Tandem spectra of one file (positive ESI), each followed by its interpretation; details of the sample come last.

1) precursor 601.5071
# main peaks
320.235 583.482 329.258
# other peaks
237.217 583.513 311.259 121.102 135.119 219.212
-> The ion is C36H70KN2O2+. Another ion of the same compound would help confirm this. Confidence 0.92. Observed at 8.8 min.
Peak assignments: 121.102 C9H13+; 219.212 C16H27+; 320.235 C18H35KNO+

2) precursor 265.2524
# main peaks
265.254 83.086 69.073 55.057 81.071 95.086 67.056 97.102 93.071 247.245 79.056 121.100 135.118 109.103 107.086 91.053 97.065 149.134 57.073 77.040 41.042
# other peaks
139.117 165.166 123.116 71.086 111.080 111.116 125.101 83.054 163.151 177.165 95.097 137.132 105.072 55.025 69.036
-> The ion is C18H33O+. Class: Fatty Acyls. Confidence 1.00. Observed at 8.9 min.
Peak assignments: 71.086 C5H11+; 77.040 C6H5+; 81.071 C6H9+; 83.086 C6H11+; 91.053 C7H7+; 93.071 C7H9+; 95.086 C7H11+; 97.065 C6H9O+; 97.102 C7H13+; 107.086 C8H11+; 109.103 C8H13+; 111.080 C7H11O+; 121.100 C9H13+; 123.116 C9H15+; 137.132 C10H17+; 149.134 C11H17+; 177.165 C13H21+ (loss of C5H12O); 265.254 precursor

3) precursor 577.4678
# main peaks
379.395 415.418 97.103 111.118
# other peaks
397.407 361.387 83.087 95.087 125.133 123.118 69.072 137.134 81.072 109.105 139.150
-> C32H64O8, [M+H]+: CC(O)CCCCCCCCCCCCCCCCCCCCCC(O)CCOC1OC(CO)C(O)C(O)C1O or an isomer (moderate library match). Chain isomers are possible. Compound class: Fatty Acyls. Observed at 8.9 min.
Peak assignments: 97.103 C7H13+; 111.118 C8H15+; 123.118 C9H15+; 125.133 C9H17+; 379.395 C26H51O+; 397.407 C26H53O2+; 415.418 C26H55O3+

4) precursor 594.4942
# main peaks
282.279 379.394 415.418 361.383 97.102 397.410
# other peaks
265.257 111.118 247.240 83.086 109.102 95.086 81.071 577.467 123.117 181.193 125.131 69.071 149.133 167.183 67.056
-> The ion is C32H68NO8+. Confidence 0.98. Observed at 8.9 min.
Peak assignments: 69.071 C5H9+; 81.071 C6H9+; 83.086 C6H11+; 95.086 C7H11+; 97.102 C7H13+; 109.102 C8H13+; 111.118 C8H15+; 123.117 C9H15+; 149.133 C11H17+; 282.279 C18H36NO+; 577.467 C32H65O8+ (loss of NH3)

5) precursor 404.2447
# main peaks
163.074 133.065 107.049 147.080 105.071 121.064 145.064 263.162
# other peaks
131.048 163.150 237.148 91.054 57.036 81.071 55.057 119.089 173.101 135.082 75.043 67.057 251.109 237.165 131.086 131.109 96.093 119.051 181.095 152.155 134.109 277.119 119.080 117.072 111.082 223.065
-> The ion is C23H34NO5+. Confidence 0.98. Observed at 9.0 min.
Peak assignments: 75.043 C3H7O2+; 81.071 C6H9+; 91.054 C7H7+; 105.071 C8H9+; 107.049 C7H7O+; 131.086 C10H11+; 133.065 C9H9O+; 135.082 C9H11O+; 145.064 C10H9O+; 147.080 C10H11O+; 163.074 C10H11O2+; 237.148 C14H21O3+; 237.165 C18H21+; 263.162 C16H23O3+

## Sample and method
Instrument: TripleTOF 5600
Study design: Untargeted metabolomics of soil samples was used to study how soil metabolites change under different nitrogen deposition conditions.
Run type: pooled QC
Method: positive mode, TripleTOF 5600
Title: Nitrogen deposition soil samples
Tags: untargeted soil metabolomics
